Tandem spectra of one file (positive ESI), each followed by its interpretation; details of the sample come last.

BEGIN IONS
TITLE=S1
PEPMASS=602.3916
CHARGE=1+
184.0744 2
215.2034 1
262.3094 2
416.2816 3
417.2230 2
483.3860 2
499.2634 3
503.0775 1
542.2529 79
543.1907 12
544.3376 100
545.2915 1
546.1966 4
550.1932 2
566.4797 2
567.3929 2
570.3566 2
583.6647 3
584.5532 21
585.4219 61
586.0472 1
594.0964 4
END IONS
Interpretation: Not annotated. RT 403 s.

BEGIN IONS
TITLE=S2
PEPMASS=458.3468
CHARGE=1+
93.0696 2
119.0491 1
121.0647 64 C8H9O+
133.0859 84
135.0803 1
147.0804 11 C10H11O+
149.0960 3
163.1118 3
165.0910 79 C10H13O2+
177.1120 15
191.1066 2
209.1172 36 C12H17O3+
221.1386 1
227.1277 10 C12H19O4+
247.2057 34 C17H27O+
253.1435 2
271.1539 9 C14H23O5+ (loss of C11H25NO)
273.2219 1
291.2319 50
315.1801 100 C16H27O6+ (loss of C9H21N)
335.2579 3
441.3212 8 C25H45O6+ (loss of NH3)
END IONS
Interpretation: Likely formula C25H44O6 ([M+NH4]+, ion C25H48NO6+). Likely class: Benzene and substituted derivatives. Confidence 1.00. RT 405 s.
Candidates for C25H44O6 [M+NH4]+, with the chance of each: CCCCCCC(C)(C)c1ccc(OCCOCCOCCOCCOCCO)cc1: 43% | CCCCCCCCCc1ccc(OCCOCCOCCOCCOCCO)cc1: 11% | CCCCCC(C)(CC)c1ccc(OCCOCCOCCOCCOCCO)cc1: 4% | CCC(C)CCC(CC)c1ccc(OCCOCCOCCOCCOCCO)cc1: 4% | something else: 38%

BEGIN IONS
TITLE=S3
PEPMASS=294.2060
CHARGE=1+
140.1212 2
161.0961 14 C11H13O+ (loss of C6H15NO2)
164.9307 2
165.0546 3
175.1119 3
203.1065 35
209.8176 2
221.1171 100 C13H17O3+ (loss of C4H11N)
238.1441 8 C13H20NO3+ (loss of C4H8)
268.1159 2
277.1794 5 C17H25O3+ (loss of NH3)
277.2150 2
291.1090 2
294.2057 22 C17H28NO3+ (precursor)
END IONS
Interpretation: Composition C17H28NO3+; not identified further. Confidence 1.00. RT 288 s.

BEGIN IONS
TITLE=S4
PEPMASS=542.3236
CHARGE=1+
104.1068 41 C5H14NO+
124.9998 2
184.0734 100 C5H15NO4P+
258.1104 3
524.3136 9 C28H47NO6P+ (loss of H2O)
542.3250 15 C28H49NO7P+ (precursor)
END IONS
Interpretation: [M+H]+ of LPC 20:5, C28H48NO7P (rule-based lipid annotation). Double-bond position and branching are not determined. RT 349 s.

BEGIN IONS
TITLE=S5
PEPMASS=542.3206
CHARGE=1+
104.1068 5 C5H14NO+
146.9817 51 C2H5NaO4P+
184.0737 1
337.2738 23 C21H37O3+
359.2557 7 C21H36NaO3+ (loss of C5H14NO4P)
483.2479 100 C23H41NaO7P+ (loss of C3H9N)
542.3216 34 C26H50NNaO7P+ (precursor)
END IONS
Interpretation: Likely formula C26H50NO7P ([M+Na]+, ion C26H50NNaO7P+). Likely class: Glycerophospholipids. Confidence 0.96. RT 396 s.

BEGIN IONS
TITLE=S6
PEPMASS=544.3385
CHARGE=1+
104.1068 47 C5H14NO+
124.9998 2
184.0733 100 C5H15NO4P+
258.1102 3
484.2520 3
485.2542 3
526.3295 10 C28H49NO6P+ (loss of H2O)
544.3398 18 C28H51NO7P+ (precursor)
END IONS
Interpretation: Fragments are those of a lysophosphatidylcholine. Mass fits LPC 20:4, C28H50NO7P, as [M+H]+. Double-bond position and branching are not determined. Co-elutes with S1, which gives this ion as a fragment: possibly formed in the source. RT 404 s.

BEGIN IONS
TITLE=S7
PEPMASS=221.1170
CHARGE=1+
111.0439 1
125.0598 2 C7H9O2+ (loss of C6H8O)
133.1013 1 C10H13+ (loss of C3H4O3)
137.0598 8 C8H9O2+ (loss of C5H8O)
151.1118 3 C10H15O+ (loss of C3H2O2)
165.0547 16 C9H9O3+ (loss of C4H8)
175.1118 2 C12H15O+ (loss of CH2O2)
193.1224 18 C12H17O2+ (loss of CO)
221.1172 100 C13H17O3+ (precursor)
END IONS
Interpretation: Composition C13H17O3+; not identified further. Confidence 1.00. RT 277 s.

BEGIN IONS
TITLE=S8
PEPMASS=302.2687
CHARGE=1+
102.0547 2 C4H8NO2+
116.0704 7 C5H10NO2+ (loss of C12H26O)
241.2163 1 C15H29O2+ (loss of C2H7NO)
284.2580 1 C17H34NO2+ (loss of H2O)
302.2687 100 C17H36NO3+ (precursor)
END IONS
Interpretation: Composition C17H36NO3+; not identified further. Confidence 0.96. RT 363 s.

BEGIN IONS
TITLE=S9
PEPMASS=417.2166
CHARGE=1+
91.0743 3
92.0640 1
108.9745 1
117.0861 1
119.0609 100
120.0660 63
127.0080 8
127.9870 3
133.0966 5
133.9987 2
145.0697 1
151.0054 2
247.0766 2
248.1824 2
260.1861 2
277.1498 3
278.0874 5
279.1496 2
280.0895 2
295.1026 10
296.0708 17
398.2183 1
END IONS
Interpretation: Unknown. RT 236 s.

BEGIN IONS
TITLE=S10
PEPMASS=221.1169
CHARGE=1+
137.0597 1
161.0962 1
165.0546 44 C9H9O3+ (loss of C4H8)
175.1118 1
179.1067 32 C11H15O2+ (loss of C2H2O)
193.1225 2 C12H17O2+ (loss of CO)
203.1068 3 C13H15O2+ (loss of H2O)
221.1173 100 C13H17O3+ (precursor)
END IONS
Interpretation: Composition C13H17O3+; not identified further. Confidence 1.00. RT 316 s.

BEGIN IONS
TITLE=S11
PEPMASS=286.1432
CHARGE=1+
112.0756 4 C6H10NO+ (loss of C11H10O2)
135.0441 11 C8H7O2+ (loss of C9H13NO)
151.0994 1
171.0442 1 C11H7O2+ (loss of C6H13NO)
173.0598 2 C11H9O2+ (loss of C6H11NO)
201.0546 86 C12H9O3+ (loss of C5H11N)
286.1437 100 C17H20NO3+ (precursor)
END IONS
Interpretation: [M+H]+ of Piperine (C17H19NO3); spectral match. O=C(C=CC=Cc1ccc2c(c1)OCO2)N1CCCCC1. (Alkaloids and derivatives). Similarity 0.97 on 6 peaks. RT 237 s.

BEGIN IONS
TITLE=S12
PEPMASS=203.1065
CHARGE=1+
161.0962 41 C11H13O+ (loss of C2H2O)
175.1119 11 C12H15O+ (loss of CO)
203.1067 100 C13H15O2+ (precursor)
END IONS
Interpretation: Composition C13H15O2+; not identified further. Confidence 1.00. RT 307 s.

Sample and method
Species: Homo sapiens
Material: plasma
Method: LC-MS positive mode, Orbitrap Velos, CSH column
Extract: modified Folch chloroform/methanol
Study: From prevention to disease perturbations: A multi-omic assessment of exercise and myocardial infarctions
